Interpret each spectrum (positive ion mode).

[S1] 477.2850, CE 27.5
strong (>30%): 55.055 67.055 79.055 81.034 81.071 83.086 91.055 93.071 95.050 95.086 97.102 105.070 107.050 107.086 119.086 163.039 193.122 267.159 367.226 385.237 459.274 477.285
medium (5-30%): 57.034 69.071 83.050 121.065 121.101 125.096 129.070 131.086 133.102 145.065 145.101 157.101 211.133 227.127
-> The ion is C27H41O7+. (p = 0.97).
Peaks: 477.285 = C27H41O7+ precursor; 459.274 = C27H39O6+ (loss of H2O); 267.159 = C15H23O4+; 211.133 = C12H19O3+; 193.122 = C12H17O2+; 163.039 = C9H7O3+; 157.101 = C12H13+; 145.101 = C11H13+; 145.065 = C10H9O+; 133.102 = C10H13+; 131.086 = C10H11+; 129.070 = C10H9+; 125.096 = C8H13O+; 121.101 = C9H13+; 121.065 = C8H9O+; 119.086 = C9H11+; 107.086 = C8H11+; 107.050 = C7H7O+; 105.070 = C8H9+; 97.102 = C7H13+; 95.086 = C7H11+; 95.050 = C6H7O+; 93.071 = C7H9+; 91.055 = C7H7+; 83.086 = C6H11+; 83.050 = C5H7O+; 81.071 = C6H9+; 81.034 = C5H5O+; 79.055 = C6H7+; 69.071 = C5H9+; 67.055 = C5H7+; 57.034 = C3H5O+; 55.055 = C4H7+

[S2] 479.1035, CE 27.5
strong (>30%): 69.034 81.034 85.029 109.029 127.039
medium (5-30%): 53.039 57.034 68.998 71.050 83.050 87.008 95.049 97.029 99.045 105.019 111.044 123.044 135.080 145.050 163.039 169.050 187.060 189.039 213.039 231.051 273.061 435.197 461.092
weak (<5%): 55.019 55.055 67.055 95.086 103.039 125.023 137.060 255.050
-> Best ion formula, uncertain: C18H23O15+. (p = 0.77).
Peaks: 461.092 = C18H21O14+ (loss of H2O); 273.061 = C11H13O8+; 255.050 = C11H11O7+; 231.051 = C9H11O7+; 213.039 = C9H9O6+; 189.039 = C7H9O6+; 187.060 = C8H11O5+; 169.050 = C8H9O4+; 163.039 = C9H7O3+; 145.050 = C6H9O4+; 137.060 = C8H9O2+; 135.080 = C9H11O+; 127.039 = C6H7O3+; 123.044 = C7H7O2+; 111.044 = C6H7O2+; 109.029 = C6H5O2+; 105.019 = C3H5O4+; 103.039 = C4H7O3+; 99.045 = C5H7O2+; 97.029 = C5H5O2+; 95.086 = C7H11+; 95.049 = C6H7O+; 87.008 = C3H3O3+; 85.029 = C4H5O2+; 83.050 = C5H7O+; 81.034 = C5H5O+; 71.050 = C4H7O+; 69.034 = C4H5O+; 68.998 = C3HO2+; 57.034 = C3H5O+; 55.055 = C4H7+; 55.019 = C3H3O+; 53.039 = C4H5+

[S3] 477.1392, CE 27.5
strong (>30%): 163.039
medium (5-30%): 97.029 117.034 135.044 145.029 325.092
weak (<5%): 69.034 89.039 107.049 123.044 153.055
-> The ion is C23H25O11+. Class: Cinnamic acids and derivatives. (p = 1.00).
Peaks: 325.092 = C15H17O8+; 163.039 = C9H7O3+; 145.029 = C9H5O2+; 135.044 = C8H7O2+; 117.034 = C8H5O+; 97.029 = C5H5O2+; 89.039 = C7H5+

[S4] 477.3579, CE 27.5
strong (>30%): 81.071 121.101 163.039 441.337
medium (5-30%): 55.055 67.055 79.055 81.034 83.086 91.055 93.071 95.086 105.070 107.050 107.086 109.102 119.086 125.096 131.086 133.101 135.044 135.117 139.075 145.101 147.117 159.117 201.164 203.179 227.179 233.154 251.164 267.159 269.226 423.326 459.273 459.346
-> The ion is C29H49O5+. Class: Steroids and steroid derivatives. (p = 0.99).
Peaks: 441.337 = C29H45O3+ (loss of 2 H2O); 423.326 = C29H43O2+ (loss of 3 H2O); 267.159 = C15H23O4+; 251.164 = C15H23O3+; 233.154 = C15H21O2+; 203.179 = C15H23+; 201.164 = C15H21+; 163.039 = C9H7O3+; 159.117 = C12H15+; 147.117 = C11H15+; 145.101 = C11H13+; 139.075 = C8H11O2+; 135.117 = C10H15+; 135.044 = C8H7O2+; 133.101 = C10H13+; 131.086 = C10H11+; 125.096 = C8H13O+; 121.101 = C9H13+; 119.086 = C9H11+; 109.102 = C8H13+; 107.086 = C8H11+; 107.050 = C7H7O+; 105.070 = C8H9+; 95.086 = C7H11+; 93.071 = C7H9+; 91.055 = C7H7+; 83.086 = C6H11+; 81.071 = C6H9+; 81.034 = C5H5O+; 79.055 = C6H7+; 67.055 = C5H7+; 55.055 = C4H7+

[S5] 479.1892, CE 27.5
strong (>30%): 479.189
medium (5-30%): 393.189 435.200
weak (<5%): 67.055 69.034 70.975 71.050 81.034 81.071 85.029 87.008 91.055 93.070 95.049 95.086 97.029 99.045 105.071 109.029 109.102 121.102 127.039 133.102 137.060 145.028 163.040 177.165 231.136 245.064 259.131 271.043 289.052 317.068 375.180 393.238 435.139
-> Likely formula C22H32O10 ([M+Na]+, ion C22H32NaO10+). (p = 0.94).
Possible structures for C22H32O10 [M+Na]+ (probability): CC1=CC(=O)CC(C)(C)C1C=CC(C)OC1OC(COC(=O)CC(=O)O)C(O)C(O)C1O (in silico) (0.10); other (0.90)
Peaks: 479.189 = C22H32NaO10+ precursor; 435.200 = C21H32NaO8+ (loss of CO2); 393.189 = C19H30NaO7+ (loss of C3H2O3); 245.064 = C8H14NaO7+; 231.136 = C13H20NaO2+; 163.040 = C9H7O3+; 137.060 = C8H9O2+; 127.039 = C6H7O3+; 121.102 = C9H13+; 109.029 = C6H5O2+; 97.029 = C5H5O2+; 95.086 = C7H11+; 93.070 = C7H9+; 85.029 = C4H5O2+; 81.071 = C6H9+; 81.034 = C5H5O+; 69.034 = C4H5O+

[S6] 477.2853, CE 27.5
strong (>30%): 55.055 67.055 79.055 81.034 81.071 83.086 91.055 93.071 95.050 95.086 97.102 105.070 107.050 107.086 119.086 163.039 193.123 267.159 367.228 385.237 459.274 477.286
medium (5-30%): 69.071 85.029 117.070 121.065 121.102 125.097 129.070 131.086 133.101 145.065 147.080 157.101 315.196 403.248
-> The ion is C27H41O7+. (p = 0.95).
Peaks: 477.286 = C27H41O7+ precursor; 459.274 = C27H39O6+ (loss of H2O); 403.248 = C24H35O5+ (loss of C3H6O2); 385.237 = C24H33O4+ (loss of C3H8O3); 367.228 = C24H31O3+; 315.196 = C20H27O3+; 267.159 = C15H23O4+; 193.123 = C12H17O2+; 163.039 = C9H7O3+; 157.101 = C12H13+; 147.080 = C10H11O+; 145.065 = C10H9O+; 133.101 = C10H13+; 131.086 = C10H11+; 129.070 = C10H9+; 125.097 = C8H13O+; 121.102 = C9H13+; 121.065 = C8H9O+; 119.086 = C9H11+; 117.070 = C9H9+; 107.086 = C8H11+; 107.050 = C7H7O+; 105.070 = C8H9+; 97.102 = C7H13+; 95.086 = C7H11+; 95.050 = C6H7O+; 93.071 = C7H9+; 91.055 = C7H7+; 85.029 = C4H5O2+; 83.086 = C6H11+; 81.071 = C6H9+; 81.034 = C5H5O+; 79.055 = C6H7+; 69.071 = C5H9+; 67.055 = C5H7+; 55.055 = C4H7+

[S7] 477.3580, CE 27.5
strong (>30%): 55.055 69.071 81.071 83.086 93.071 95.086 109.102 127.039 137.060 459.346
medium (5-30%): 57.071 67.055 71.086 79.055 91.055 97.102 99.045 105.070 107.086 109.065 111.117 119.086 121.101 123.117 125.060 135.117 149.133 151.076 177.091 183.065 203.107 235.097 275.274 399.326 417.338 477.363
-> The ion is C29H49O5+. (p = 0.97).
Peaks: 477.363 = C29H49O5+ precursor; 417.338 = C27H45O3+ (loss of C2H4O2); 399.326 = C27H43O2+ (loss of C2H6O3); 275.274 = C20H35+; 235.097 = C13H15O4+; 203.107 = C13H15O2+; 183.065 = C9H11O4+; 177.091 = C11H13O2+; 151.076 = C9H11O2+; 149.133 = C11H17+; 137.060 = C8H9O2+; 135.117 = C10H15+; 127.039 = C6H7O3+; 125.060 = C7H9O2+; 123.117 = C9H15+; 121.101 = C9H13+; 119.086 = C9H11+; 111.117 = C8H15+; 109.102 = C8H13+; 109.065 = C7H9O+; 107.086 = C8H11+; 105.070 = C8H9+; 99.045 = C5H7O2+; 97.102 = C7H13+; 95.086 = C7H11+; 93.071 = C7H9+; 91.055 = C7H7+; 83.086 = C6H11+; 81.071 = C6H9+; 79.055 = C6H7+; 71.086 = C5H11+; 69.071 = C5H9+; 67.055 = C5H7+; 57.071 = C4H9+; 55.055 = C4H7+

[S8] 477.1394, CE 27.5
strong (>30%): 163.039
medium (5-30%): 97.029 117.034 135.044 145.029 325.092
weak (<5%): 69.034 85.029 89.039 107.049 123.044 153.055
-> The ion is C23H25O11+. Class: Cinnamic acids and derivatives. (p = 1.00).
Peaks: 325.092 = C15H17O8+; 163.039 = C9H7O3+; 145.029 = C9H5O2+; 135.044 = C8H7O2+; 123.044 = C7H7O2+; 117.034 = C8H5O+; 97.029 = C5H5O2+; 89.039 = C7H5+

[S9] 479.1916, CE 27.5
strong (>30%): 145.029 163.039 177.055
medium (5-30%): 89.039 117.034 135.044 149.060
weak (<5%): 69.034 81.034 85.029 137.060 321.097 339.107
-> Likely formula C24H30O10 ([M+H]+, ion C24H31O10+). (p = 0.73).
Possible structures (probability): COc1cc(C=CC(=O)OCC2OC(OCCC3(O)CCC(=O)CC3)C(O)C(O)C2O)ccc1O as [M+H-H2O]+ (0.09); COc1cc(C=CC(=O)OCC2OC(OCCC3C=CC(=O)CC3)C(O)C(O)C2O)ccc1O as [M+H]+ (in silico) (0.06); COc1cc(C=CC(=O)OCC2OC(OC3OC=CC4CCCC43)C(O)C(O)C2O)ccc1O as [M+H]+ (in silico) (0.03); other (0.82)
Peaks: 177.055 = C10H9O3+; 163.039 = C9H7O3+; 149.060 = C9H9O2+; 145.029 = C9H5O2+; 135.044 = C8H7O2+; 117.034 = C8H5O+; 89.039 = C7H5+

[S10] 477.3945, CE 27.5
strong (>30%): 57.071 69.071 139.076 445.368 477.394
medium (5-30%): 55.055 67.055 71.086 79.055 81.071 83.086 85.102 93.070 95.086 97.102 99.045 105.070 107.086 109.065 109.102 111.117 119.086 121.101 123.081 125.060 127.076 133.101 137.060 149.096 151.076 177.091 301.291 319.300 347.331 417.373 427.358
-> The ion is C30H53O4+. (p = 0.98).
Peaks: 477.394 = C30H53O4+ precursor; 445.368 = C29H49O3+ (loss of CH4O); 427.358 = C29H47O2+ (loss of CH6O2); 417.373 = C28H49O2+ (loss of C2H4O2); 347.331 = C24H43O+; 319.300 = C22H39O+; 301.291 = C22H37+; 177.091 = C11H13O2+; 151.076 = C9H11O2+; 149.096 = C10H13O+; 139.076 = C8H11O2+; 137.060 = C8H9O2+; 133.101 = C10H13+; 127.076 = C7H11O2+; 125.060 = C7H9O2+; 123.081 = C8H11O+; 121.101 = C9H13+; 119.086 = C9H11+; 111.117 = C8H15+; 109.102 = C8H13+; 109.065 = C7H9O+; 107.086 = C8H11+; 105.070 = C8H9+; 99.045 = C5H7O2+; 97.102 = C7H13+; 95.086 = C7H11+; 93.070 = C7H9+; 85.102 = C6H13+; 83.086 = C6H11+; 81.071 = C6H9+; 79.055 = C6H7+; 71.086 = C5H11+; 69.071 = C5H9+; 67.055 = C5H7+; 57.071 = C4H9+; 55.055 = C4H7+

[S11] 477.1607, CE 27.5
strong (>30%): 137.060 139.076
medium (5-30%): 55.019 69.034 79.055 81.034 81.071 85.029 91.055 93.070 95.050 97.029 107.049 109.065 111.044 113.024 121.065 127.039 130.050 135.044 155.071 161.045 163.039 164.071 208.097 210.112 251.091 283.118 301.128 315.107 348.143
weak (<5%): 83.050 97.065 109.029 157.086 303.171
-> The ion is C20H29O13+. (p = 0.98).
Peaks: 301.128 = C14H21O7+; 283.118 = C14H19O6+; 251.091 = C13H15O5+; 163.039 = C9H7O3+; 161.045 = C6H9O5+; 157.086 = C8H13O3+; 155.071 = C8H11O3+; 139.076 = C8H11O2+; 137.060 = C8H9O2+; 135.044 = C8H7O2+; 127.039 = C6H7O3+; 121.065 = C8H9O+; 113.024 = C5H5O3+; 111.044 = C6H7O2+; 109.065 = C7H9O+; 109.029 = C6H5O2+; 107.049 = C7H7O+; 97.065 = C6H9O+; 97.029 = C5H5O2+; 95.050 = C6H7O+; 93.070 = C7H9+; 91.055 = C7H7+; 85.029 = C4H5O2+; 83.050 = C5H7O+; 81.071 = C6H9+; 81.034 = C5H5O+; 79.055 = C6H7+; 69.034 = C4H5O+; 55.019 = C3H3O+

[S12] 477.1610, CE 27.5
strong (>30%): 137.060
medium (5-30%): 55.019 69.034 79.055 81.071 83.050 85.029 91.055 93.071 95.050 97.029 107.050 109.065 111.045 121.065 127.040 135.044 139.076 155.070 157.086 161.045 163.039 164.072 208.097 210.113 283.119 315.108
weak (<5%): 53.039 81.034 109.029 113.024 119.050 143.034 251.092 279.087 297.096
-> The ion is C20H29O13+. (p = 0.98).
Peaks: 315.108 = C14H19O8+; 283.119 = C14H19O6+; 251.092 = C13H15O5+; 163.039 = C9H7O3+; 161.045 = C6H9O5+; 157.086 = C8H13O3+; 155.070 = C8H11O3+; 139.076 = C8H11O2+; 137.060 = C8H9O2+; 135.044 = C8H7O2+; 127.040 = C6H7O3+; 121.065 = C8H9O+; 113.024 = C5H5O3+; 111.045 = C6H7O2+; 109.065 = C7H9O+; 107.050 = C7H7O+; 97.029 = C5H5O2+; 95.050 = C6H7O+; 93.071 = C7H9+; 91.055 = C7H7+; 85.029 = C4H5O2+; 83.050 = C5H7O+; 81.071 = C6H9+; 81.034 = C5H5O+; 79.055 = C6H7+; 69.034 = C4H5O+; 55.019 = C3H3O+

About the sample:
Organism listed for the study: Forsythia viridissima
Acquired on: Q Exactive
Data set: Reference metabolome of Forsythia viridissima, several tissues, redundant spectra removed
